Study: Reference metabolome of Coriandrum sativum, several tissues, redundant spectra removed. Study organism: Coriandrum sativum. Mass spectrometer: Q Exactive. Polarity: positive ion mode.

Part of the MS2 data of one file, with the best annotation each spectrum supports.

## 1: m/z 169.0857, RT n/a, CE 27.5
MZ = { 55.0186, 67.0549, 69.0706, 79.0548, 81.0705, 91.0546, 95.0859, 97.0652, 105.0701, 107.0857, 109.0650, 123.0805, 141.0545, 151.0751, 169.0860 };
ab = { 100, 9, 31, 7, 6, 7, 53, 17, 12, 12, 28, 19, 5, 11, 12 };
The ion is C9H13O3+. Confidence 1.00.
Annotated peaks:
55.0186 C3H3O+
67.0549 C5H7+
69.0706 C5H9+
79.0548 C6H7+ (C3H6O3 lost)
81.0705 C6H9+ (C3H4O3 lost)
91.0546 C7H7+ (C2H6O3 lost)
95.0859 C7H11+ (C2H2O3 lost)
97.0652 C6H9O+ (C3H4O2 lost)
105.0701 C8H9+ (CH2O2 + H2O lost)
107.0857 C8H11+ (CH2O3 lost)
109.0650 C7H9O+ (C2H4O2 lost)
123.0805 C8H11O+ (CH2O2 lost)
141.0545 C7H9O3+ (C2H4 lost)
151.0751 C9H11O2+ (H2O lost)
169.0860 precursor

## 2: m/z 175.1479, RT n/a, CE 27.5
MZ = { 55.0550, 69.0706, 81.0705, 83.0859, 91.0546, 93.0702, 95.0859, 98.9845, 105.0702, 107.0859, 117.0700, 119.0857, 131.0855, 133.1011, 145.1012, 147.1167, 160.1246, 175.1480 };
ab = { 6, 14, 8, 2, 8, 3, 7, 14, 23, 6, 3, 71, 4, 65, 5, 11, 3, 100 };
The ion is C13H19+. Confidence 1.00.
Chance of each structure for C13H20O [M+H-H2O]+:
0.12 2,5,5-trimethyl-1,3,6,7-tetrahydronaphthalen-2-ol, CC1(O)CC=C2C(=CCCC2(C)C)C1
0.03 CC1=CC2=CC(O)CC(C)(C)C2CC1 (in silico)
0.85 not listed
Annotated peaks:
55.0550 C4H7+
69.0706 C5H9+
81.0705 C6H9+ (C7H10 lost)
91.0546 C7H7+ (C6H12 lost)
93.0702 C7H9+ (C6H10 lost)
95.0859 C7H11+ (C6H8 lost)
105.0702 C8H9+ (C5H10 lost)
107.0859 C8H11+ (C5H8 lost)
119.0857 C9H11+ (C4H8 lost)
131.0855 C10H11+ (C3H8 lost)
133.1011 C10H13+ (C3H6 lost)
145.1012 C11H13+ (C2H6 lost)
147.1167 C11H15+ (C2H4 lost)
175.1480 precursor

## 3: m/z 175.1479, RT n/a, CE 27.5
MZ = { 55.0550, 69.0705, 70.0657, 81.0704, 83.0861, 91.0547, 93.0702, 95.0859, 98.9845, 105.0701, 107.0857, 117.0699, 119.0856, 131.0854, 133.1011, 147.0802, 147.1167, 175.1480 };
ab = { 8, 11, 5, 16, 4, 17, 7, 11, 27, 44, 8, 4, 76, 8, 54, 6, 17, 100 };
The ion is C13H19+. Confidence 1.00.
Chance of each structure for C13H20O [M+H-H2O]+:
0.12 2,5,5-trimethyl-1,3,6,7-tetrahydronaphthalen-2-ol, CC1(O)CC=C2C(=CCCC2(C)C)C1
0.03 CC1=CC2=CC(O)CC(C)(C)C2CC1 (in silico)
0.85 not listed
Annotated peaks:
55.0550 C4H7+
69.0705 C5H9+
81.0704 C6H9+ (C7H10 lost)
83.0861 C6H11+ (C7H8 lost)
91.0547 C7H7+ (C6H12 lost)
93.0702 C7H9+ (C6H10 lost)
95.0859 C7H11+ (C6H8 lost)
105.0701 C8H9+ (C5H10 lost)
107.0857 C8H11+ (C5H8 lost)
117.0699 C9H9+ (C4H10 lost)
119.0856 C9H11+ (C4H8 lost)
131.0854 C10H11+ (C3H8 lost)
133.1011 C10H13+ (C3H6 lost)
147.1167 C11H15+ (C2H4 lost)
175.1480 precursor

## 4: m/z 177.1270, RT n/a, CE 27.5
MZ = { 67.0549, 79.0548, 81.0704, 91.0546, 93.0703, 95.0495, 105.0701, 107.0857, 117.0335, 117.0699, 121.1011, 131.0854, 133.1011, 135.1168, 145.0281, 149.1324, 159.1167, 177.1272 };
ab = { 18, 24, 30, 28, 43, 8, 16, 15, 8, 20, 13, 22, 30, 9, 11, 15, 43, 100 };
The ion is C12H17O+. Confidence 1.00.
Annotated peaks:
67.0549 C5H7+
79.0548 C6H7+ (C6H10O lost)
81.0704 C6H9+ (C6H8O lost)
91.0546 C7H7+ (C5H10O lost)
93.0703 C7H9+ (C5H8O lost)
95.0495 C6H7O+ (C6H10 lost)
105.0701 C8H9+ (C4H8O lost)
107.0857 C8H11+ (C4H6O lost)
117.0699 C9H9+ (C3H8O lost)
121.1011 C9H13+ (C3H4O lost)
131.0854 C10H11+ (C2H6O lost)
133.1011 C10H13+ (C2H4O lost)
135.1168 C10H15+ (C2H2O lost)
149.1324 C11H17+ (CO lost)
159.1167 C12H15+ (H2O lost)
177.1272 precursor

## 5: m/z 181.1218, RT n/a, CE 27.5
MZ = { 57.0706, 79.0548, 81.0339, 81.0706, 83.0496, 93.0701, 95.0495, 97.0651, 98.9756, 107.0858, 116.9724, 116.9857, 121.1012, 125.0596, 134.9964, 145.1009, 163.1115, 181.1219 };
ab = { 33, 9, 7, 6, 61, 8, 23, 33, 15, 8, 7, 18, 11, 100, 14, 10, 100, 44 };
The ion is C11H17O2+. Confidence 1.00.
Annotated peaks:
57.0706 C4H9+
79.0548 C6H7+
81.0339 C5H5O+
81.0706 C6H9+
83.0496 C5H7O+ (C6H10O lost)
93.0701 C7H9+ (C4H8O2 lost)
95.0495 C6H7O+ (C5H10O lost)
97.0651 C6H9O+ (C5H8O lost)
107.0858 C8H11+ (C3H6O2 lost)
121.1012 C9H13+ (C2H4O2 lost)
125.0596 C7H9O2+ (C4H8 lost)
145.1009 C11H13+ (2 H2O lost)
163.1115 C11H15O+ (H2O lost)
181.1219 precursor

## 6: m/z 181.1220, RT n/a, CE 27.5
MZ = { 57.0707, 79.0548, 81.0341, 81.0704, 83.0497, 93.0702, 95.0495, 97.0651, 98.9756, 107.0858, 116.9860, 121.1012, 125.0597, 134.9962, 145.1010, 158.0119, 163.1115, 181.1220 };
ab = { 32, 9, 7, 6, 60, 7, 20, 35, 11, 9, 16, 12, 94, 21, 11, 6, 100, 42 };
The ion is C11H17O2+. Confidence 1.00.
Annotated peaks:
57.0707 C4H9+
79.0548 C6H7+
81.0341 C5H5O+
81.0704 C6H9+
83.0497 C5H7O+ (C6H10O lost)
93.0702 C7H9+ (C4H8O2 lost)
95.0495 C6H7O+ (C5H10O lost)
97.0651 C6H9O+ (C5H8O lost)
107.0858 C8H11+ (C3H6O2 lost)
121.1012 C9H13+ (C2H4O2 lost)
125.0597 C7H9O2+ (C4H8 lost)
145.1010 C11H13+ (2 H2O lost)
163.1115 C11H15O+ (H2O lost)
181.1220 precursor

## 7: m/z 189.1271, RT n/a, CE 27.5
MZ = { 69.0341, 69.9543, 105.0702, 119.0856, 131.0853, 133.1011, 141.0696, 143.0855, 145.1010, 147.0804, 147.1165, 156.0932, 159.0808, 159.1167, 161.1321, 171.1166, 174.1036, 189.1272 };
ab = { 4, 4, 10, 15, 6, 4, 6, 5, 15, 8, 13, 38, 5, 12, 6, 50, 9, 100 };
The ion is C13H17O+. Confidence 1.00.
Annotated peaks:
69.0341 C4H5O+
105.0702 C8H9+ (C5H8O lost)
119.0856 C9H11+ (C4H6O lost)
131.0853 C10H11+ (C3H6O lost)
133.1011 C10H13+ (C3H4O lost)
141.0696 C11H9+ (C2H8O lost)
143.0855 C11H11+ (C2H6O lost)
145.1010 C11H13+ (C2H4O lost)
147.0804 C10H11O+ (C3H6 lost)
147.1165 C11H15+ (C2H2O lost)
156.0932 C12H12+•
159.0808 C11H11O+ (C2H6 lost)
159.1167 C12H15+ (CH2O lost)
161.1321 C12H17+ (CO lost)
171.1166 C13H15+ (H2O lost)
174.1036 C12H14O+•
189.1272 precursor

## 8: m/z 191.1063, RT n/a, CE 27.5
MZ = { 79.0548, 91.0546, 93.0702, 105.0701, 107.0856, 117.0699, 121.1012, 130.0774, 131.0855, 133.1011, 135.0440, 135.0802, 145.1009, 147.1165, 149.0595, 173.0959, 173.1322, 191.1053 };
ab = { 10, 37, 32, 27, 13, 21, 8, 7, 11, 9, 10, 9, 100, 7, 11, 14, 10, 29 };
[M+H]+ of C12H14O2; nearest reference CCC=Cc1oc(O)c2c1CCC=C2, or a close isomer.
Annotated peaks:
79.0548 C6H7+
91.0546 C7H7+
93.0702 C7H9+ (C5H6O2 lost)
105.0701 C8H9+ (C4H6O2 lost)
107.0856 C8H11+ (C4H4O2 lost)
117.0699 C9H9+ (C3H6O2 lost)
121.1012 C9H13+ (C3H2O2 lost)
131.0855 C10H11+ (C2H4O2 lost)
135.0440 C8H7O2+ (C4H8 lost)
145.1009 C11H13+ (CH2O2 lost)
149.0595 C9H9O2+ (C3H6 lost)
173.0959 C12H13O+ (H2O lost)
191.1053 precursor

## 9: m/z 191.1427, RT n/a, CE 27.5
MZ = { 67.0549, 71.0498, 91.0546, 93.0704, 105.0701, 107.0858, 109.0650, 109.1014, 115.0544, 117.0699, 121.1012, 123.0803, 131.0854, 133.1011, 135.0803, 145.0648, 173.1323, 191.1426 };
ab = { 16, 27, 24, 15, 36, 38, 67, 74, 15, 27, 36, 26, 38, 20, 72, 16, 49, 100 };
The ion is C13H19O+. Confidence 1.00.
Chance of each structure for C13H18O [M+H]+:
0.23 4-(2,6,6-trimethylcyclohex-2-en-1-ylidene)but-3-en-2-one, CC(=O)C=C=C1C(C)=CCCC1(C)C
0.08 4-(6,6-dimethyl-2-bicyclo[3.1.1]hept-2-enyl)but-3-en-2-one, CC(=O)C=CC1=CCC2CC1C2(C)C
0.69 not listed
Annotated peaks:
67.0549 C5H7+
71.0498 C4H7O+
91.0546 C7H7+
93.0704 C7H9+ (C6H10O lost)
105.0701 C8H9+ (C5H10O lost)
107.0858 C8H11+ (C5H8O lost)
109.0650 C7H9O+ (C6H10 lost)
109.1014 C8H13+ (C5H6O lost)
117.0699 C9H9+ (C4H10O lost)
121.1012 C9H13+ (C4H6O lost)
123.0803 C8H11O+ (C5H8 lost)
131.0854 C10H11+ (C3H8O lost)
133.1011 C10H13+ (C3H6O lost)
135.0803 C9H11O+ (C4H8 lost)
173.1323 C13H17+ (H2O lost)
191.1426 precursor

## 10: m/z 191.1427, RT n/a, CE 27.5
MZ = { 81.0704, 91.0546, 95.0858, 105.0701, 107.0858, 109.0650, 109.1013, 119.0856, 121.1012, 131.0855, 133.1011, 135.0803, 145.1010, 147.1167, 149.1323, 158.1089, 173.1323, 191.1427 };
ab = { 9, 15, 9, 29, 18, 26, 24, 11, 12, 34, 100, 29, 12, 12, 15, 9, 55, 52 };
The ion is C13H19O+. Confidence 1.00.
Annotated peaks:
81.0704 C6H9+
91.0546 C7H7+
95.0858 C7H11+ (C6H8O lost)
105.0701 C8H9+ (C5H10O lost)
107.0858 C8H11+ (C5H8O lost)
109.0650 C7H9O+ (C6H10 lost)
109.1013 C8H13+ (C5H6O lost)
119.0856 C9H11+ (C4H8O lost)
121.1012 C9H13+ (C4H6O lost)
131.0855 C10H11+ (C3H8O lost)
133.1011 C10H13+ (C3H6O lost)
135.0803 C9H11O+ (C4H8 lost)
145.1010 C11H13+ (C2H6O lost)
147.1167 C11H15+ (C2H4O lost)
149.1323 C11H17+ (C2H2O lost)
173.1323 C13H17+ (H2O lost)
191.1427 precursor

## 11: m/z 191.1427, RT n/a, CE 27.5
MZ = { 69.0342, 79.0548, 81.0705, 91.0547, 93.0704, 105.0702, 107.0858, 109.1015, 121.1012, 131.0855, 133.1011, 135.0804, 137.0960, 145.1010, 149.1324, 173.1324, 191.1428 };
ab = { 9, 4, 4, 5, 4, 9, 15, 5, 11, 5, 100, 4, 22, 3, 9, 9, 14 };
The ion is C13H19O+. Confidence 1.00.
Chance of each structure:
0.09 CC1=CC(=O)CC(C)(C)C1C=CC(C)O as [M+H-H2O]+
0.05 4-(2,6,6-Trimethylcyclohexa-1,3-dienyl)but-3-en-2-one, CC(=O)C=CC1=C(C)C=CCC1(C)C as [M+H]+
0.04 CC(=O)C=CC1C(C)=CCC(O)C1(C)C as [M+H-H2O]+
0.03 Megastigmatrienone, C=CC=CC1C(C)=CC(=O)CC1(C)C as [M+H]+
0.79 not listed
Annotated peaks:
69.0342 C4H5O+
91.0547 C7H7+
93.0704 C7H9+ (C6H10O lost)
105.0702 C8H9+ (C5H10O lost)
107.0858 C8H11+ (C5H8O lost)
109.1015 C8H13+ (C5H6O lost)
121.1012 C9H13+ (C4H6O lost)
131.0855 C10H11+ (C3H8O lost)
133.1011 C10H13+ (C3H6O lost)
137.0960 C9H13O+ (C4H6 lost)
149.1324 C11H17+ (C2H2O lost)
173.1324 C13H17+ (H2O lost)
191.1428 precursor

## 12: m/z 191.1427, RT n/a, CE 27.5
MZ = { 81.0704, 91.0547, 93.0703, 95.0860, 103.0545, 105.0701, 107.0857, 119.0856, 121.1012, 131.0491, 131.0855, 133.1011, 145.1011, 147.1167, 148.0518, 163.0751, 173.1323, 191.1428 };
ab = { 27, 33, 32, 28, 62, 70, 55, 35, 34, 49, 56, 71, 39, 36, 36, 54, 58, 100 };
The ion is C13H19O+. Confidence 1.00.
Annotated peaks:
81.0704 C6H9+
91.0547 C7H7+
93.0703 C7H9+ (C6H10O lost)
95.0860 C7H11+ (C6H8O lost)
103.0545 C8H7+ (C5H12O lost)
105.0701 C8H9+ (C5H10O lost)
107.0857 C8H11+ (C5H8O lost)
119.0856 C9H11+ (C4H8O lost)
121.1012 C9H13+ (C4H6O lost)
131.0855 C10H11+ (C3H8O lost)
133.1011 C10H13+ (C3H6O lost)
145.1011 C11H13+ (C2H6O lost)
147.1167 C11H15+ (C2H4O lost)
173.1323 C13H17+ (H2O lost)
191.1428 precursor

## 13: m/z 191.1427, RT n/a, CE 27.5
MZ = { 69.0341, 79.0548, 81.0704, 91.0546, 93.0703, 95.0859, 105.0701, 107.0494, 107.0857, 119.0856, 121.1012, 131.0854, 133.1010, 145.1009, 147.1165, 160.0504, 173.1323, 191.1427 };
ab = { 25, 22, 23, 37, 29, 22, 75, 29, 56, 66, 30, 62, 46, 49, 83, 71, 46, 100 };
The ion is C13H19O+. Confidence 1.00.
Annotated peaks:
69.0341 C4H5O+
79.0548 C6H7+
81.0704 C6H9+
91.0546 C7H7+
93.0703 C7H9+ (C6H10O lost)
95.0859 C7H11+ (C6H8O lost)
105.0701 C8H9+ (C5H10O lost)
107.0494 C7H7O+ (C6H12 lost)
107.0857 C8H11+ (C5H8O lost)
119.0856 C9H11+ (C4H8O lost)
121.1012 C9H13+ (C4H6O lost)
131.0854 C10H11+ (C3H8O lost)
133.1010 C10H13+ (C3H6O lost)
145.1009 C11H13+ (C2H6O lost)
147.1165 C11H15+ (C2H4O lost)
173.1323 C13H17+ (H2O lost)
191.1427 precursor

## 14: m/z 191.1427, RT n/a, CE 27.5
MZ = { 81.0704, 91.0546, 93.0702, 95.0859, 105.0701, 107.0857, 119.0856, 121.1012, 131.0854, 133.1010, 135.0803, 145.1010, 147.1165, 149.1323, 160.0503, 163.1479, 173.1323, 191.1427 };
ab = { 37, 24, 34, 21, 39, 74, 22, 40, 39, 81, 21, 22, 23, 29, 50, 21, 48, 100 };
The ion is C13H19O+. Confidence 1.00.
Annotated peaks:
81.0704 C6H9+
91.0546 C7H7+
93.0702 C7H9+ (C6H10O lost)
95.0859 C7H11+ (C6H8O lost)
105.0701 C8H9+ (C5H10O lost)
107.0857 C8H11+ (C5H8O lost)
119.0856 C9H11+ (C4H8O lost)
121.1012 C9H13+ (C4H6O lost)
131.0854 C10H11+ (C3H8O lost)
133.1010 C10H13+ (C3H6O lost)
135.0803 C9H11O+ (C4H8 lost)
145.1010 C11H13+ (C2H6O lost)
147.1165 C11H15+ (C2H4O lost)
149.1323 C11H17+ (C2H2O lost)
163.1479 C12H19+ (CO lost)
173.1323 C13H17+ (H2O lost)
191.1427 precursor

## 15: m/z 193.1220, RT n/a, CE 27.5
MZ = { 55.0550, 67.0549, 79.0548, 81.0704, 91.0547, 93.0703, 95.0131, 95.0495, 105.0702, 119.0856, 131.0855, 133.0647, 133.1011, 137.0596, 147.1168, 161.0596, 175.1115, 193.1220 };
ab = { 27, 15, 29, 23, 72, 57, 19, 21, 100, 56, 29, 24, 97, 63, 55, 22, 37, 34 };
The ion is C12H17O2+. Confidence 1.00.
Annotated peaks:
55.0550 C4H7+
67.0549 C5H7+
79.0548 C6H7+
81.0704 C6H9+
91.0547 C7H7+
93.0703 C7H9+
95.0131 C5H3O2+ (C7H14 lost)
95.0495 C6H7O+ (C6H10O lost)
105.0702 C8H9+ (C4H8O2 lost)
119.0856 C9H11+ (C3H6O2 lost)
131.0855 C10H11+ (C2H6O2 lost)
133.0647 C9H9O+ (C3H8O lost)
133.1011 C10H13+ (C2H4O2 lost)
137.0596 C8H9O2+ (C4H8 lost)
147.1168 C11H15+ (CH2O2 lost)
175.1115 C12H15O+ (H2O lost)
193.1220 precursor

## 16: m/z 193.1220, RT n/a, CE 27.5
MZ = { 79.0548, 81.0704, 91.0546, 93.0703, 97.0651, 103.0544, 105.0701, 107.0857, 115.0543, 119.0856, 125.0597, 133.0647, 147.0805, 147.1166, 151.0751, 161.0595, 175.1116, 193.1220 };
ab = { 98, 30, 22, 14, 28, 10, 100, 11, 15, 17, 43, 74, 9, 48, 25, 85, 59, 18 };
The ion is C12H17O2+. Confidence 0.99.
Annotated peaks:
79.0548 C6H7+
81.0704 C6H9+
91.0546 C7H7+
93.0703 C7H9+
97.0651 C6H9O+ (C6H8O lost)
103.0544 C8H7+ (C4H10O2 lost)
105.0701 C8H9+ (C4H8O2 lost)
107.0857 C8H11+ (C4H6O2 lost)
115.0543 C9H7+ (C3H10O2 lost)
119.0856 C9H11+ (C3H6O2 lost)
125.0597 C7H9O2+ (C5H8 lost)
133.0647 C9H9O+ (C3H8O lost)
147.0805 C10H11O+ (C2H6O lost)
147.1166 C11H15+ (CH2O2 lost)
151.0751 C9H11O2+ (C3H6 lost)
175.1116 C12H15O+ (H2O lost)
193.1220 precursor

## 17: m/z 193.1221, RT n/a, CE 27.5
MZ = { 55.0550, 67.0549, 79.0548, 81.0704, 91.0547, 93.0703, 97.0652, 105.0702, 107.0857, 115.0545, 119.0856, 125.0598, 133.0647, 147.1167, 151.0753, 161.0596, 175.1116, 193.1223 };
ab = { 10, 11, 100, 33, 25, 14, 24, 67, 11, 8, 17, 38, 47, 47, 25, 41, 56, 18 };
The ion is C12H17O2+. Confidence 1.00.
Annotated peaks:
55.0550 C4H7+
67.0549 C5H7+
79.0548 C6H7+
81.0704 C6H9+
91.0547 C7H7+
93.0703 C7H9+
97.0652 C6H9O+ (C6H8O lost)
105.0702 C8H9+ (C4H8O2 lost)
107.0857 C8H11+ (C4H6O2 lost)
115.0545 C9H7+ (C3H10O2 lost)
119.0856 C9H11+ (C3H6O2 lost)
125.0598 C7H9O2+ (C5H8 lost)
133.0647 C9H9O+ (C3H8O lost)
147.1167 C11H15+ (CH2O2 lost)
151.0753 C9H11O2+ (C3H6 lost)
175.1116 C12H15O+ (H2O lost)
193.1223 precursor

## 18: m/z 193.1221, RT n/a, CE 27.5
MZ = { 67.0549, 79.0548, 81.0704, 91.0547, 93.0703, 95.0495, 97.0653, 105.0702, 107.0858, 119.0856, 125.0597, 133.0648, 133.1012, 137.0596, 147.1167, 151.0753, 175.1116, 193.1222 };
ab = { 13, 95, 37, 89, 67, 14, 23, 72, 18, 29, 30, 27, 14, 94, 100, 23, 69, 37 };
The ion is C12H17O2+. Confidence 0.99.
Annotated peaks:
67.0549 C5H7+
79.0548 C6H7+
81.0704 C6H9+
91.0547 C7H7+
93.0703 C7H9+
95.0495 C6H7O+ (C6H10O lost)
97.0653 C6H9O+ (C6H8O lost)
105.0702 C8H9+ (C4H8O2 lost)
107.0858 C8H11+ (C4H6O2 lost)
119.0856 C9H11+ (C3H6O2 lost)
125.0597 C7H9O2+ (C5H8 lost)
133.0648 C9H9O+ (C3H8O lost)
133.1012 C10H13+ (C2H4O2 lost)
137.0596 C8H9O2+ (C4H8 lost)
147.1167 C11H15+ (CH2O2 lost)
151.0753 C9H11O2+ (C3H6 lost)
175.1116 C12H15O+ (H2O lost)
193.1222 precursor

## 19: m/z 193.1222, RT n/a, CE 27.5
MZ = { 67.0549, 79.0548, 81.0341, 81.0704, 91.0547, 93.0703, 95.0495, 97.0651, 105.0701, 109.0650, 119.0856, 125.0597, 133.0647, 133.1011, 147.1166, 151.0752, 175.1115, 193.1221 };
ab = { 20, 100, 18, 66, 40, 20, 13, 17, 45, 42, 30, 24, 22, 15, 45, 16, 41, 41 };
The ion is C12H17O2+. Confidence 1.00.
Annotated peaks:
67.0549 C5H7+
79.0548 C6H7+
81.0341 C5H5O+
81.0704 C6H9+
91.0547 C7H7+
93.0703 C7H9+
95.0495 C6H7O+ (C6H10O lost)
97.0651 C6H9O+ (C6H8O lost)
105.0701 C8H9+ (C4H8O2 lost)
109.0650 C7H9O+ (C5H8O lost)
119.0856 C9H11+ (C3H6O2 lost)
125.0597 C7H9O2+ (C5H8 lost)
133.0647 C9H9O+ (C3H8O lost)
133.1011 C10H13+ (C2H4O2 lost)
147.1166 C11H15+ (CH2O2 lost)
151.0752 C9H11O2+ (C3H6 lost)
175.1115 C12H15O+ (H2O lost)
193.1221 precursor

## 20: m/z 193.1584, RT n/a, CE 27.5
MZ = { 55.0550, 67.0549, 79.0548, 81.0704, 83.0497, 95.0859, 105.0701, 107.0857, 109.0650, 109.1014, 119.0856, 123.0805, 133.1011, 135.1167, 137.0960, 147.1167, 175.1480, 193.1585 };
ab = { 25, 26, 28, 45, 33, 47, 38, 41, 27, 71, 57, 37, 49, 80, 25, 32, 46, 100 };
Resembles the [M+H-2H2O]+ spectrum of 12-Hydroxy lauric acid (O=C(O)CCCCCCCCCCCO, m/z 181.1587); the precursor differs by +C. 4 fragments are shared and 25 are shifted. Ion formula C13H21O+. The formula is firmer than the structure.
Annotated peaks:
55.0550 C4H7+
67.0549 C5H7+
79.0548 C6H7+
81.0704 C6H9+
83.0497 C5H7O+
95.0859 C7H11+ (C6H10O lost)
105.0701 C8H9+ (C5H12O lost)
107.0857 C8H11+ (C5H10O lost)
109.0650 C7H9O+ (C6H12 lost)
109.1014 C8H13+ (C5H8O lost)
119.0856 C9H11+ (C4H10O lost)
123.0805 C8H11O+ (C5H10 lost)
133.1011 C10H13+ (C3H8O lost)
135.1167 C10H15+ (C3H6O lost)
137.0960 C9H13O+ (C4H8 lost)
147.1167 C11H15+ (C2H6O lost)
175.1480 C13H19+ (H2O lost)
193.1585 precursor

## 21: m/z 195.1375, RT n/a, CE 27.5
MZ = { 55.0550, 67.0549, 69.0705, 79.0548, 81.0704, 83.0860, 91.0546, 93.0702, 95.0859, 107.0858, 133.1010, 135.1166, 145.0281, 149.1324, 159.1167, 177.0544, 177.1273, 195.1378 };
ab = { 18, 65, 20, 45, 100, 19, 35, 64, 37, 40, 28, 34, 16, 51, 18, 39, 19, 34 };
The ion is C12H19O2+. Confidence 1.00.
Annotated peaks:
55.0550 C4H7+
67.0549 C5H7+
69.0705 C5H9+
79.0548 C6H7+
81.0704 C6H9+
83.0860 C6H11+
91.0546 C7H7+
93.0702 C7H9+
95.0859 C7H11+
107.0858 C8H11+ (C4H8O2 lost)
133.1010 C10H13+ (C2H6O2 lost)
135.1166 C10H15+ (C2H4O2 lost)
149.1324 C11H17+ (CH2O2 lost)
159.1167 C12H15+ (2 H2O lost)
177.1273 C12H17O+ (H2O lost)
195.1378 precursor

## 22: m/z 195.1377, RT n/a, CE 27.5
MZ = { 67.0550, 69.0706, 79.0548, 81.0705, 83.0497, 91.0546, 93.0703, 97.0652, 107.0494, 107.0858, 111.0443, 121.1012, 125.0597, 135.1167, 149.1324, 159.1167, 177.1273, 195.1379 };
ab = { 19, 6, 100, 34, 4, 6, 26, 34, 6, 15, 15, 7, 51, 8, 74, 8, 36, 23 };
Likely formula C12H18O2 ([M+H]+, ion C12H19O2+). Confidence 0.86.
Annotated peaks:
67.0550 C5H7+
69.0706 C5H9+
79.0548 C6H7+
81.0705 C6H9+
91.0546 C7H7+
93.0703 C7H9+
97.0652 C6H9O+ (C6H10O lost)
107.0494 C7H7O+ (C5H12O lost)
107.0858 C8H11+ (C4H8O2 lost)
111.0443 C6H7O2+ (C6H12 lost)
121.1012 C9H13+ (C3H6O2 lost)
125.0597 C7H9O2+ (C5H10 lost)
135.1167 C10H15+ (C2H4O2 lost)
149.1324 C11H17+ (CH2O2 lost)
159.1167 C12H15+ (2 H2O lost)
177.1273 C12H17O+ (H2O lost)
195.1379 precursor

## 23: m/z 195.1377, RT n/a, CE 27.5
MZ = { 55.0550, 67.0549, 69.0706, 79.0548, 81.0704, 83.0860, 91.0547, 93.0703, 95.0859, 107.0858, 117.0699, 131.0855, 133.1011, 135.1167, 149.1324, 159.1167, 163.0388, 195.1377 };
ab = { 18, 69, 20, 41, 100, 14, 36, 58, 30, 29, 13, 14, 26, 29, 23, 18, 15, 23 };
The ion is C12H19O2+. Confidence 1.00.
Annotated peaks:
55.0550 C4H7+
67.0549 C5H7+
69.0706 C5H9+
79.0548 C6H7+
81.0704 C6H9+
83.0860 C6H11+
91.0547 C7H7+
93.0703 C7H9+
95.0859 C7H11+
107.0858 C8H11+ (C4H8O2 lost)
117.0699 C9H9+ (C3H10O2 lost)
131.0855 C10H11+ (C2H8O2 lost)
133.1011 C10H13+ (C2H6O2 lost)
135.1167 C10H15+ (C2H4O2 lost)
149.1324 C11H17+ (CH2O2 lost)
159.1167 C12H15+ (2 H2O lost)
195.1377 precursor

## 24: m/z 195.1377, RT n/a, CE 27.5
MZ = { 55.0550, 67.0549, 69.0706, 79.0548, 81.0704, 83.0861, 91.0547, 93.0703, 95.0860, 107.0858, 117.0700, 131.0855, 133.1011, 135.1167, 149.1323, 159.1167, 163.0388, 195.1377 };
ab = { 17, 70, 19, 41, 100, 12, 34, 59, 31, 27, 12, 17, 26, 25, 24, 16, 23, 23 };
The ion is C12H19O2+. Confidence 1.00.
Annotated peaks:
55.0550 C4H7+
67.0549 C5H7+
69.0706 C5H9+
79.0548 C6H7+
81.0704 C6H9+
83.0861 C6H11+
91.0547 C7H7+
93.0703 C7H9+
95.0860 C7H11+
107.0858 C8H11+ (C4H8O2 lost)
117.0700 C9H9+ (C3H10O2 lost)
131.0855 C10H11+ (C2H8O2 lost)
133.1011 C10H13+ (C2H6O2 lost)
135.1167 C10H15+ (C2H4O2 lost)
149.1323 C11H17+ (CH2O2 lost)
159.1167 C12H15+ (2 H2O lost)
195.1377 precursor

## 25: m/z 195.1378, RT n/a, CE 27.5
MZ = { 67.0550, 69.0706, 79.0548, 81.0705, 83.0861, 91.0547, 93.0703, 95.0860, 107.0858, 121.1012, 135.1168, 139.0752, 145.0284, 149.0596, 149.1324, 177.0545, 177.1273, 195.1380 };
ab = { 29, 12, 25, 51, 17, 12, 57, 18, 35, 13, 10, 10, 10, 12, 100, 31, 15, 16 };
The ion is C12H19O2+. Confidence 1.00.
Annotated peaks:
67.0550 C5H7+
69.0706 C5H9+
79.0548 C6H7+
81.0705 C6H9+
83.0861 C6H11+
91.0547 C7H7+
93.0703 C7H9+
95.0860 C7H11+
107.0858 C8H11+ (C4H8O2 lost)
121.1012 C9H13+ (C3H6O2 lost)
135.1168 C10H15+ (C2H4O2 lost)
139.0752 C8H11O2+ (C4H8 lost)
149.1324 C11H17+ (CH2O2 lost)
177.1273 C12H17O+ (H2O lost)
195.1380 precursor

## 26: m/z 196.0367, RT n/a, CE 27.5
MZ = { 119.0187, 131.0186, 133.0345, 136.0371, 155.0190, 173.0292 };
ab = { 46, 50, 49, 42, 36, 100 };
No confident match or formula.

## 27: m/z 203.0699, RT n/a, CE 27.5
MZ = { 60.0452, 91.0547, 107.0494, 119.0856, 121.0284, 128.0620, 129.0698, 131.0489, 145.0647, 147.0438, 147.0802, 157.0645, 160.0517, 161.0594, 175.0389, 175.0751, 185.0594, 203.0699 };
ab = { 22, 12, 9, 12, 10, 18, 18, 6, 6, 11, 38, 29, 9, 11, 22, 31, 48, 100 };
The ion is C12H11O3+. Confidence 1.00.
Annotated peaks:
91.0547 C7H7+
107.0494 C7H7O+ (C5H4O2 lost)
119.0856 C9H11+ (C3O3 lost)
121.0284 C7H5O2+ (C5H6O lost)
128.0620 C10H8+•
129.0698 C10H9+ (C2H2O3 lost)
131.0489 C9H7O+ (C3H4O2 lost)
145.0647 C10H9O+ (C2H2O2 lost)
147.0438 C9H7O2+ (C3H4O lost)
147.0802 C10H11O+ (C2O2 lost)
157.0645 C11H9O+ (CH2O2 lost)
160.0517 C10H8O2+•
161.0594 C10H9O2+ (C2H2O lost)
175.0389 C10H7O3+ (C2H4 lost)
175.0751 C11H11O2+ (CO lost)
185.0594 C12H9O2+ (H2O lost)
203.0699 precursor

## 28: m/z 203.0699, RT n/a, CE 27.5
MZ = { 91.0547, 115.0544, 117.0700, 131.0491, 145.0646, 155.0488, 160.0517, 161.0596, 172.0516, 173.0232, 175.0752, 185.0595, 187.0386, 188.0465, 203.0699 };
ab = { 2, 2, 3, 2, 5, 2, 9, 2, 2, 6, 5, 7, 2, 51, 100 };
The ion is C12H11O3+. Confidence 1.00.
Annotated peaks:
115.0544 C9H7+ (C3H4O3 lost)
117.0700 C9H9+ (C3H2O3 lost)
145.0646 C10H9O+ (C2H2O2 lost)
155.0488 C11H7O+ (CH4O2 lost)
160.0517 C10H8O2+•
161.0596 C10H9O2+ (C2H2O lost)
175.0752 C11H11O2+ (CO lost)
185.0595 C12H9O2+ (H2O lost)
188.0465 C11H8O3+•
203.0699 precursor

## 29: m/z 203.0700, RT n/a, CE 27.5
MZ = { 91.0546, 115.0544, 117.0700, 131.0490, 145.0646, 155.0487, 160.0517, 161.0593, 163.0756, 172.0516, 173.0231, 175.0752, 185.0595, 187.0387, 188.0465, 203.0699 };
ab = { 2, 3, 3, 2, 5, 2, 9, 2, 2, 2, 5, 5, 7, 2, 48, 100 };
The ion is C12H11O3+. Confidence 1.00.
Annotated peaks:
115.0544 C9H7+ (C3H4O3 lost)
117.0700 C9H9+ (C3H2O3 lost)
145.0646 C10H9O+ (C2H2O2 lost)
155.0487 C11H7O+ (CH4O2 lost)
160.0517 C10H8O2+•
175.0752 C11H11O2+ (CO lost)
185.0595 C12H9O2+ (H2O lost)
188.0465 C11H8O3+•
203.0699 precursor
